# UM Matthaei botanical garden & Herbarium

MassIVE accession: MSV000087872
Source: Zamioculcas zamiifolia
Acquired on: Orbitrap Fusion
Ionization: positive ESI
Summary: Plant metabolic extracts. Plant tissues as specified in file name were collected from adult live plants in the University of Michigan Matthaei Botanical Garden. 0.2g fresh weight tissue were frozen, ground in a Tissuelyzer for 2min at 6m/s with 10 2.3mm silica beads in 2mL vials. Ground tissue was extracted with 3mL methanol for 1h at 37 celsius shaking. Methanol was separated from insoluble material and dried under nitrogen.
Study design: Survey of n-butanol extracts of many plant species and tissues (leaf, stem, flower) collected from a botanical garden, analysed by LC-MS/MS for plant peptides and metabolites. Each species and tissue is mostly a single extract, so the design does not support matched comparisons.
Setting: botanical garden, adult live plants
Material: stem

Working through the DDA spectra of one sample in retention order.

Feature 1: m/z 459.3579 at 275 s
    459.3575,10000 [precursor]
    83.0496,2744 [C5H7O+]
    441.3470,2196 [C28H45N2O2+ (H2O lost)]
    396.2891,1995 [C26H38NO2+ (C2H9NO lost)]
    414.2998,1388 [C26H40NO3+ (C2H7N lost)]
    314.2472,986 [C21H32NO+]
    204.1015,970 [C12H14NO2+]
    378.2786,629 [C26H36NO+ (C2H11NO2 lost)]
    100.0758,594 [C5H10NO+]
    279.2101,198
Interpretation: Likely formula C28H46N2O3 ([M+H]+, ion C28H47N2O3+). (p = 0.97).
Possible structures for C28H46N2O3 [M+H]+ (probability): CC=C(C)C(=O)NC1C(O)CC2(C)C3CCC4(C)C(=CCC4C(C)N(C)C)C3CCC2C1O 11%; CC(C)=CC(=O)NC1C(O)CC2(C)C(CCC3C4CC=C(C(C)N(C)C)C4(C)CCC32)C1O 10%; none of these 79%

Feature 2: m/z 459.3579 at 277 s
    459.3576,10000 [precursor]
    83.0496,2198 [C5H7O+]
    441.3470,1960 [C28H45N2O2+ (H2O lost)]
    396.2890,1716 [C26H38NO2+ (C2H9NO lost)]
    414.2990,1312 [C26H40NO3+ (C2H7N lost)]
    314.2468,1077 [C21H32NO+]
    204.1017,839 [C12H14NO2+]
    378.2772,737
    100.0758,482 [C5H10NO+]
    279.2102,209
Interpretation: Likely formula C28H46N2O3 ([M+H]+, ion C28H47N2O3+). (p = 0.97).
Possible structures for C28H46N2O3 [M+H]+ (probability): CC=C(C)C(=O)NC1C(O)CC2(C)C3CCC4(C)C(=CCC4C(C)N(C)C)C3CCC2C1O 11%; CC(C)=CC(=O)NC1C(O)CC2(C)C(CCC3C4CC=C(C(C)N(C)C)C4(C)CCC32)C1O 10%; none of these 79%

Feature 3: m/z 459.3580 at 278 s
    459.3576,10000 [precursor]
    83.0496,2480 [C5H7O+]
    441.3470,2004 [C28H45N2O2+ (H2O lost)]
    396.2890,1836 [C26H38NO2+ (C2H9NO lost)]
    414.2991,1200 [C26H40NO3+ (C2H7N lost)]
    314.2470,963 [C21H32NO+]
    378.2778,767 [C26H36NO+ (C2H11NO2 lost)]
    204.1016,749 [C12H14NO2+]
    100.0759,421 [C5H10NO+]
    218.1171,201 [C13H16NO2+]
Interpretation: Likely formula C28H46N2O3 ([M+H]+, ion C28H47N2O3+). Likely class: Steroids and steroid derivatives. (p = 0.97).
Possible structures for C28H46N2O3 [M+H]+ (probability): CC=C(C)C(=O)NC1C(O)CC2(C)C3CCC4(C)C(=CCC4C(C)N(C)C)C3CCC2C1O 11%; CC(C)=CC(=O)NC1C(O)CC2(C)C(CCC3C4CC=C(C(C)N(C)C)C4(C)CCC32)C1O 10%; none of these 79%

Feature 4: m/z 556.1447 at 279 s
    279.0647,10000 [C17H11O4+]
    297.0750,8862 [C17H13O5+]
    323.0549,2507 [C18H11O6+]
    261.0555,1178
    181.0490,953 [C9H9O4+]
    295.0598,905 [C17H11O5+]
    139.0388,681 [C7H7O3+]
    281.0434,642 [C16H9O5+]
    297.1070,501
    233.0591,500 [C16H9O2+]
Interpretation: [M+NH4]+ of C27H22O12: Lithospermic acid, O=C(C=Cc1ccc(O)c2c1C(C(=O)O)C(c1ccc(O)c(O)c1)O2)OC(Cc1ccc(O)c(O)c1)C(=O)O, or an isomer much like it. (p = 0.92).
Possible structures for C27H22O12 [M+NH4]+ (probability): Lithospermic acid, O=C(C=Cc1ccc(O)c2c1C(C(=O)O)C(c1ccc(O)c(O)c1)O2)OC(Cc1ccc(O)c(O)c1)C(=O)O 14%; O=C(O)C=Cc1ccc(O)c(O)c1C(=Cc1ccc(O)c(O)c1)C(=O)OC(Cc1ccc(O)c(O)c1)C(=O)O 5%; O=C(C=Cc1ccc(O)c2c1C(C(=O)O)C(c1ccc(O)c(O)c1)O2)OCC(C(=O)O)c1ccc(O)c(O)c1 3%; none of these 78%

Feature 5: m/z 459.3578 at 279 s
    459.3578,10000 [precursor]
    83.0496,2710 [C5H7O+]
    396.2890,2225 [C26H38NO2+ (C2H9NO lost)]
    441.3471,1794 [C28H45N2O2+ (H2O lost)]
    414.2993,1779 [C26H40NO3+ (C2H7N lost)]
    314.2472,955 [C21H32NO+]
    378.2786,946 [C26H36NO+ (C2H11NO2 lost)]
    204.1015,720 [C12H14NO2+]
    100.0759,718 [C5H10NO+]
    279.2105,336
Interpretation: Likely formula C28H46N2O3 ([M+H]+, ion C28H47N2O3+). (p = 0.97).
Possible structures for C28H46N2O3 [M+H]+ (probability): CC=C(C)C(=O)NC1C(O)CC2(C)C3CCC4(C)C(=CCC4C(C)N(C)C)C3CCC2C1O 11%; CC(C)=CC(=O)NC1C(O)CC2(C)C(CCC3C4CC=C(C(C)N(C)C)C4(C)CCC32)C1O 10%; none of these 79%

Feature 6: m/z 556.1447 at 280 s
    279.0645,10000 [C17H11O4+]
    297.0753,9824 [C17H13O5+]
    323.0549,3408 [C18H11O6+]
    261.0539,952 [C17H9O3+]
    281.0433,922 [C16H9O5+]
    295.0611,852
    181.0489,784 [C9H9O4+]
    233.0600,584 [C16H9O2+]
    341.0647,578 [C18H13O7+]
    139.0384,522 [C7H7O3+]
Interpretation: [M+NH4]+ of C27H22O12: Lithospermic acid, O=C(C=Cc1ccc(O)c2c1C(C(=O)O)C(c1ccc(O)c(O)c1)O2)OC(Cc1ccc(O)c(O)c1)C(=O)O, or an isomer much like it. (p = 0.92).
Possible structures for C27H22O12 [M+NH4]+ (probability): Lithospermic acid, O=C(C=Cc1ccc(O)c2c1C(C(=O)O)C(c1ccc(O)c(O)c1)O2)OC(Cc1ccc(O)c(O)c1)C(=O)O 14%; O=C(O)C=Cc1ccc(O)c(O)c1C(=Cc1ccc(O)c(O)c1)C(=O)OC(Cc1ccc(O)c(O)c1)C(=O)O 5%; O=C(C=Cc1ccc(O)c2c1C(C(=O)O)C(c1ccc(O)c(O)c1)O2)OCC(C(=O)O)c1ccc(O)c(O)c1 3%; none of these 78%

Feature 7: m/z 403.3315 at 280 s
    403.3318,10000 [precursor]
    362.3046,2087 [C23H40NO2+ (C2H3N lost)]
    86.0605,1360 [C4H8NO+]
    318.2414,936
    344.2569,502
    299.2366,399 [C21H31O+]
    337.1117,260
    58.0658,246 [C3H8N+]
    281.2264,232
    273.2211,231 [C19H29O+]
Interpretation: Composition C25H43N2O2+; not identified further. (p = 0.97)

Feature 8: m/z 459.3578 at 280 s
    459.3572,10000 [precursor]
    83.0496,5781 [C5H7O+]
    100.0759,4009 [C5H10NO+]
    396.2890,3894 [C26H38NO2+ (C2H9NO lost)]
    414.2994,3884 [C26H40NO3+ (C2H7N lost)]
    314.2470,2505 [C21H32NO+]
    441.3466,1737 [C28H45N2O2+ (H2O lost)]
    279.2101,1686
    378.2786,1293 [C26H36NO+ (C2H11NO2 lost)]
    297.2209,880 [C21H29O+]
Interpretation: Likely formula C28H46N2O3 ([M+H]+, ion C28H47N2O3+). Likely class: Steroids and steroid derivatives. (p = 0.96).
Possible structures for C28H46N2O3 [M+H]+ (probability): CC=C(C)C(=O)NC1C(O)CC2(C)C3CCC4(C)C(=CCC4C(C)N(C)C)C3CCC2C1O 11%; CC(C)=CC(=O)NC1C(O)CC2(C)C(CCC3C4CC=C(C(C)N(C)C)C4(C)CCC32)C1O 10%; none of these 79%

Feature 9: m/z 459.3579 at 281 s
    459.3574,10000 [precursor]
    83.0496,5962 [C5H7O+]
    396.2892,2822 [C26H38NO2+ (C2H9NO lost)]
    414.2997,2678 [C26H40NO3+ (C2H7N lost)]
    441.3466,2086 [C28H45N2O2+ (H2O lost)]
    314.2470,1946 [C21H32NO+]
    100.0759,1945 [C5H10NO+]
    378.2784,1613 [C26H36NO+ (C2H11NO2 lost)]
    72.0813,1119 [C4H10N+]
    204.1015,956 [C12H14NO2+]
Interpretation: Likely formula C28H46N2O3 ([M+H]+, ion C28H47N2O3+). (p = 0.97).
Possible structures for C28H46N2O3 [M+H]+ (probability): CC=C(C)C(=O)NC1C(O)CC2(C)C3CCC4(C)C(=CCC4C(C)N(C)C)C3CCC2C1O 11%; CC(C)=CC(=O)NC1C(O)CC2(C)C(CCC3C4CC=C(C(C)N(C)C)C4(C)CCC32)C1O 10%; none of these 79%

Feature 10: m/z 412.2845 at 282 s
    83.0496,10000 [C5H7O+]
    376.2628,6299 [C26H34NO+ (2 H2O lost)]
    294.2210,3130 [C21H28N+]
    202.1223,1577 [C13H16NO+]
    100.0759,1528 [C5H10NO+]
    312.2315,1385 [C21H30NO+]
    394.2730,1384 [C26H36NO2+ (H2O lost)]
    412.2831,1282 [precursor]
    119.0856,1102 [C9H11+]
    175.1477,908 [C13H19+]
Interpretation: Composition C26H38NO3+; not identified further. (p = 1.00)

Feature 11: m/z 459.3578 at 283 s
    459.3574,10000 [precursor]
    83.0496,6338 [C5H7O+]
    314.2470,3088 [C21H32NO+]
    414.2992,2822 [C26H40NO3+ (C2H7N lost)]
    396.2888,2798 [C26H38NO2+ (C2H9NO lost)]
    441.3475,2362 [C28H45N2O2+ (H2O lost)]
    100.0758,1606 [C5H10NO+]
    378.2782,1511 [C26H36NO+ (C2H11NO2 lost)]
    204.1016,997 [C12H14NO2+]
    296.2358,757
Interpretation: Likely formula C28H46N2O3 ([M+H]+, ion C28H47N2O3+). (p = 0.97).
Possible structures for C28H46N2O3 [M+H]+ (probability): CC=C(C)C(=O)NC1C(O)CC2(C)C3CCC4(C)C(=CCC4C(C)N(C)C)C3CCC2C1O 11%; CC(C)=CC(=O)NC1C(O)CC2(C)C(CCC3C4CC=C(C(C)N(C)C)C4(C)CCC32)C1O 10%; none of these 79%

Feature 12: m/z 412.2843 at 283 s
    83.0496,10000 [C5H7O+]
    376.2624,5425 [C26H34NO+ (2 H2O lost)]
    294.2205,3179 [C21H28N+]
    100.0760,1770 [C5H10NO+]
    394.2737,1472 [C26H36NO2+ (H2O lost)]
    312.2325,1385 [C21H30NO+]
    202.1222,1334 [C13H16NO+]
    412.2834,1252 [precursor]
    277.1943,880 [C21H25+]
    55.0549,756 [C4H7+]
Interpretation: Composition C26H38NO3+; not identified further. (p = 1.00)

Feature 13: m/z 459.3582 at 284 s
    459.3572,10000 [precursor]
    314.2470,4590 [C21H32NO+]
    414.2993,3994 [C26H40NO3+ (C2H7N lost)]
    83.0496,2297 [C5H7O+]
    100.0759,2280 [C5H10NO+]
    396.2890,2217 [C26H38NO2+ (C2H9NO lost)]
    441.3465,1024 [C28H45N2O2+ (H2O lost)]
    279.2101,937
    378.2783,794 [C26H36NO+ (C2H11NO2 lost)]
    297.2205,739 [C21H29O+]
Interpretation: Likely formula C28H46N2O3 ([M+H]+, ion C28H47N2O3+). Likely class: Steroids and steroid derivatives. (p = 0.95).
Possible structures for C28H46N2O3 [M+H]+ (probability): CC=C(C)C(=O)NC1C(O)CC2(C)C3CCC4(C)C(=CCC4C(C)N(C)C)C3CCC2C1O 11%; CC(C)=CC(=O)NC1C(O)CC2(C)C(CCC3C4CC=C(C(C)N(C)C)C4(C)CCC32)C1O 10%; none of these 79%

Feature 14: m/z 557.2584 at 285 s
    233.1530,10000 [C15H21O2+]
    203.1430,3896 [C14H19O+]
    127.0389,2449 [C6H7O3+]
    145.0491,2400 [C6H9O4+]
    215.1430,1956 [C15H19O+]
    103.0392,1450 [C4H7O3+]
    85.0291,1250 [C4H5O2+]
    187.1481,1182 [C14H19+]
    163.0608,905 [C6H11O5+]
    251.1640,687 [C15H23O3+]
Interpretation: Composition C27H41O12+; not identified further. (p = 0.98)

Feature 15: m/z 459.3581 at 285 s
    459.3572,10000 [precursor]
    441.3465,2021 [C28H45N2O2+ (H2O lost)]
    83.0496,1954 [C5H7O+]
    396.2889,1946 [C26H38NO2+ (C2H9NO lost)]
    414.2993,1204 [C26H40NO3+ (C2H7N lost)]
    314.2471,1014 [C21H32NO+]
    204.1015,950 [C12H14NO2+]
    100.0759,532 [C5H10NO+]
    378.2787,312 [C26H36NO+ (C2H11NO2 lost)]
    218.1171,258 [C13H16NO2+]
Interpretation: Likely formula C28H46N2O3 ([M+H]+, ion C28H47N2O3+). (p = 0.97).
Possible structures for C28H46N2O3 [M+H]+ (probability): CC=C(C)C(=O)NC1C(O)CC2(C)C3CCC4(C)C(=CCC4C(C)N(C)C)C3CCC2C1O 11%; CC(C)=CC(=O)NC1C(O)CC2(C)C(CCC3C4CC=C(C(C)N(C)C)C4(C)CCC32)C1O 10%; none of these 79%

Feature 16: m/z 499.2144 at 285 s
    499.2151,10000 [precursor]
    345.0782,9312 [C12H18NaO10+]
    347.0949,4370 [C12H20NaO10+]
    337.1224,1443
    337.1580,1041
    225.9205,756
    167.8640,743
    200.0467,662
Interpretation: Likely formula C22H36O11 ([M+Na]+, ion C22H36NaO11+). (p = 0.95).
Possible structures for C22H36O11 [M+Na]+ (probability): C=CC(C)(CCC=C(C)CO)OC1OC(COC(=O)CC(C)(O)CC(=O)O)C(O)C(O)C1O (in silico) 14%; none of these 86%

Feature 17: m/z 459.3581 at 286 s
    459.3571,10000 [precursor]
    441.3467,2069 [C28H45N2O2+ (H2O lost)]
    396.2887,1721 [C26H38NO2+ (C2H9NO lost)]
    83.0496,1614 [C5H7O+]
    204.1015,1081 [C12H14NO2+]
    414.2990,417 [C26H40NO3+ (C2H7N lost)]
    314.2465,310
    218.1171,279 [C13H16NO2+]
    378.2782,233 [C26H36NO+ (C2H11NO2 lost)]
    269.2261,134 [C20H29+]
Interpretation: Likely formula C28H46N2O3 ([M+H]+, ion C28H47N2O3+). Likely class: Steroids and steroid derivatives. (p = 0.96).
Possible structures for C28H46N2O3 [M+H]+ (probability): CC=C(C)C(=O)NC1C(O)CC2(C)C3CCC4(C)C(=CCC4C(C)N(C)C)C3CCC2C1O 11%; CC(C)=CC(=O)NC1C(O)CC2(C)C(CCC3C4CC=C(C(C)N(C)C)C4(C)CCC32)C1O 10%; none of these 79%

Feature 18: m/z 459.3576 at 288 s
    459.3572,10000 [precursor]
    414.2993,2915 [C26H40NO3+ (C2H7N lost)]
    83.0496,2393 [C5H7O+]
    396.2888,2332 [C26H38NO2+ (C2H9NO lost)]
    378.2783,1801 [C26H36NO+ (C2H11NO2 lost)]
    441.3469,1403 [C28H45N2O2+ (H2O lost)]
    314.2472,982 [C21H32NO+]
    100.0759,908 [C5H10NO+]
    204.1016,566 [C12H14NO2+]
    279.2100,421
Interpretation: Likely formula C28H46N2O3 ([M+H]+, ion C28H47N2O3+). (p = 0.97).
Possible structures for C28H46N2O3 [M+H]+ (probability): CC=C(C)C(=O)NC1C(O)CC2(C)C3CCC4(C)C(=CCC4C(C)N(C)C)C3CCC2C1O 11%; CC(C)=CC(=O)NC1C(O)CC2(C)C(CCC3C4CC=C(C(C)N(C)C)C4(C)CCC32)C1O 10%; none of these 79%

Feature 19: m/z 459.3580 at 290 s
    459.3571,10000 [precursor]
    83.0495,6353 [C5H7O+]
    441.3466,2637 [C28H45N2O2+ (H2O lost)]
    396.2889,2012 [C26H38NO2+ (C2H9NO lost)]
    314.2473,1776 [C21H32NO+]
    414.2992,1194 [C26H40NO3+ (C2H7N lost)]
    204.1016,1132 [C12H14NO2+]
    378.2781,1061 [C26H36NO+ (C2H11NO2 lost)]
    332.2581,526 [C21H34NO2+]
    296.2366,324 [C21H30N+]
Interpretation: Likely formula C28H46N2O3 ([M+H]+, ion C28H47N2O3+). Likely class: Steroids and steroid derivatives. (p = 0.97).
Possible structures for C28H46N2O3 [M+H]+ (probability): CC=C(C)C(=O)NC1C(O)CC2(C)C3CCC4(C)C(=CCC4C(C)N(C)C)C3CCC2C1O 11%; CC(C)=CC(=O)NC1C(O)CC2(C)C(CCC3C4CC=C(C(C)N(C)C)C4(C)CCC32)C1O 10%; none of these 79%

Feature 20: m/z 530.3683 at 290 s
    530.3684,10000 [precursor]
    368.3162,3198 [C22H42NO3+]
    350.3054,1980 [C22H40NO2+]
    512.3572,1155 [C28H50NO7+ (H2O lost)]
    258.8582,524
    307.7111,454
    323.6505,427
Interpretation: Tentative composition C28H52NO8+. (p = 0.86)

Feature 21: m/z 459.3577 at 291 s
    459.3571,10000 [precursor]
    83.0496,5503 [C5H7O+]
    441.3468,2937 [C28H45N2O2+ (H2O lost)]
    396.2887,1681 [C26H38NO2+ (C2H9NO lost)]
    314.2472,1368 [C21H32NO+]
    204.1018,1205 [C12H14NO2+]
    414.2983,806
    378.2780,562 [C26H36NO+ (C2H11NO2 lost)]
    332.2569,482
    100.0759,306 [C5H10NO+]
Interpretation: Likely formula C28H46N2O3 ([M+H]+, ion C28H47N2O3+). Likely class: Steroids and steroid derivatives. (p = 0.96).
Possible structures for C28H46N2O3 [M+H]+ (probability): CC=C(C)C(=O)NC1C(O)CC2(C)C3CCC4(C)C(=CCC4C(C)N(C)C)C3CCC2C1O 11%; CC(C)=CC(=O)NC1C(O)CC2(C)C(CCC3C4CC=C(C(C)N(C)C)C4(C)CCC32)C1O 10%; none of these 79%

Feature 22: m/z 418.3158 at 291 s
    418.3146,10000 [precursor]
    256.2628,7954 [C16H34NO+]
    238.2525,2021 [C16H32N+]
    85.0288,642 [C4H5O2+]
    298.2728,415
    127.0387,396 [C6H7O3+]
    145.0492,192
    97.0286,171
Interpretation: Composition C22H44NO6+; not identified further. (p = 0.97)

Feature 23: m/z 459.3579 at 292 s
    459.3581,10000 [precursor]
    83.0495,5986 [C5H7O+]
    441.3454,2125
    396.2893,2114 [C26H38NO2+ (C2H9NO lost)]
    314.2469,1556 [C21H32NO+]
    414.2979,1279
    100.0761,1093 [C5H10NO+]
    378.2763,895
    204.1016,816 [C12H14NO2+]
    165.0911,542 [C10H13O2+]
Interpretation: Likely formula C28H46N2O3 ([M+H]+, ion C28H47N2O3+). Likely class: Steroids and steroid derivatives. (p = 0.94).
Possible structures for C28H46N2O3 [M+H]+ (probability): CC=C(C)C(=O)NC1C(O)CC2(C)C3CCC4(C)C(=CCC4C(C)N(C)C)C3CCC2C1O 11%; CC(C)=CC(=O)NC1C(O)CC2(C)C(CCC3C4CC=C(C(C)N(C)C)C4(C)CCC32)C1O 10%; none of these 79%

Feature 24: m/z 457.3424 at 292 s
    83.0496,10000 [C5H7O+]
    394.2733,6826 [C26H36NO2+ (C2H9NO lost)]
    204.1015,6055 [C12H14NO2+]
    412.2838,3118 [C26H38NO3+ (C2H7N lost)]
    177.1635,2156 [C13H21+]
    457.3430,1677 [precursor]
    218.1172,1426 [C13H16NO2+]
    295.0591,1370
    55.0550,1108 [C4H7+]
    312.2297,981
Interpretation: Likely formula C28H44N2O3 ([M+H]+, ion C28H45N2O3+). (p = 0.94).
Possible structures for C28H44N2O3 [M+H]+ (probability): CC(C)=CC(=O)NC1=CCC2(C)C(CC(O)C3C2CCC2(C)C3CCC2C(C)N(C)C)C1=O 16%; none of these 84%

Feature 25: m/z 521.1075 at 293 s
    323.0543,10000 [C18H11O6+]
    295.0591,8848 [C17H11O5+]
    181.0493,6812 [C9H9O4+]
    139.0386,5962 [C7H7O3+]
    341.0652,5234 [C18H13O7+]
    135.0437,3625 [C8H7O2+]
    163.0387,2382 [C9H7O3+]
    277.0490,2290 [C17H9O4+]
    521.1050,1987 [precursor]
    249.0540,1616 [C16H9O3+]
Interpretation: Likely formula C27H20O11 ([M+H]+, ion C27H21O11+). (p = 0.96).
Possible structures for C27H22O12 [M+H-H2O]+ (probability): Lithospermic acid, O=C(C=Cc1ccc(O)c2c1C(C(=O)O)C(c1ccc(O)c(O)c1)O2)OC(Cc1ccc(O)c(O)c1)C(=O)O 9%; O=C(O)C=Cc1ccc(O)c2c1C(C(=O)OC(Cc1ccc(O)c(O)c1)C(=O)O)C(c1ccc(O)c(O)c1)O2 8%; none of these 83%

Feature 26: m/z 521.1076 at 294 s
    139.0386,10000 [C7H7O3+]
    323.0551,8661 [C18H11O6+]
    295.0596,7588 [C17H11O5+]
    181.0491,6924 [C9H9O4+]
    135.0434,3491 [C8H7O2+]
    341.0643,3058
    277.0497,2261 [C17H9O4+]
    249.0548,2178 [C16H9O3+]
    203.0329,2092 [C11H7O4+]
    281.0446,1633 [C16H9O5+]
Interpretation: Likely formula C27H20O11 ([M+H]+, ion C27H21O11+). (p = 0.96).
Possible structures for C27H22O12 [M+H-H2O]+ (probability): Lithospermic acid, O=C(C=Cc1ccc(O)c2c1C(C(=O)O)C(c1ccc(O)c(O)c1)O2)OC(Cc1ccc(O)c(O)c1)C(=O)O 9%; O=C(O)C=Cc1ccc(O)c2c1C(C(=O)OC(Cc1ccc(O)c(O)c1)C(=O)O)C(c1ccc(O)c(O)c1)O2 8%; none of these 83%

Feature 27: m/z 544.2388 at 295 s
    121.1012,10000 [C9H13+]
    149.0958,4763 [C10H13O+]
    167.1064,4641 [C10H15O2+]
    93.0701,2800 [C7H9+]
    119.0855,2478 [C9H11+]
    311.1495,2064 [C16H23O6+]
    301.1425,1847 [C18H21O4+]
    293.1380,1788 [C16H21O5+]
    107.0856,1104 [C8H11+]
    319.1538,895 [C18H23O5+]
Interpretation: Likely formula C25H34O12 ([M+NH4]+, ion C25H38NO12+). (p = 0.98)

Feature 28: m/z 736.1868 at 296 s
    181.0493,10000 [C9H9O4+]
    139.0387,4434 [C7H7O3+]
    323.0543,4255 [C18H11O6+]
    203.0335,4199
    295.0584,1990
    135.0435,1818 [C8H7O2+]
    163.0388,1135 [C9H7O3+]
    341.0651,998 [C18H13O7+]
    281.0437,895 [C16H9O5+]
    521.1060,738
Interpretation: [M+NH4]+ of C36H30O16. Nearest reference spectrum Salvianolic acid B, O=C(C=Cc1ccc(O)c2c1C(C(=O)OC(Cc1ccc(O)c(O)c1)C(=O)O)C(c1ccc(O)c(O)c1)O2)OC(Cc1ccc(O)c(O)c1)C(=O)O; the fit is partial, so an isomer is as likely.

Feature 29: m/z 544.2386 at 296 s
    121.1012,10000 [C9H13+]
    149.0959,5713 [C10H13O+]
    167.1063,5425 [C10H15O2+]
    93.0702,3347 [C7H9+]
    119.0857,2642 [C9H11+]
    311.1490,2352 [C16H23O6+]
    301.1426,2323 [C18H21O4+]
    293.1376,1633 [C16H21O5+]
    97.0287,931 [C5H5O2+]
    75.0446,712 [C3H7O2+]
Interpretation: Likely formula C25H34O12 ([M+NH4]+, ion C25H38NO12+). (p = 0.98)

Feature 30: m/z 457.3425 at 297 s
    83.0496,10000 [C5H7O+]
    394.2734,3679 [C26H36NO2+ (C2H9NO lost)]
    204.1016,2905 [C12H14NO2+]
    412.2838,1793 [C26H38NO3+ (C2H7N lost)]
    457.3412,1718 [precursor]
    312.2317,1588 [C21H30NO+]
    177.1632,1092 [C13H21+]
    218.1173,675 [C13H16NO2+]
    376.2633,406 [C26H34NO+ (C2H11NO2 lost)]
    330.2427,368
Interpretation: Likely formula C28H44N2O3 ([M+H]+, ion C28H45N2O3+). (p = 0.96).
Possible structures for C28H44N2O3 [M+H]+ (probability): CC(C)=CC(=O)NC1=CCC2(C)C(CC(O)C3C2CCC2(C)C3CCC2C(C)N(C)C)C1=O 17%; none of these 83%
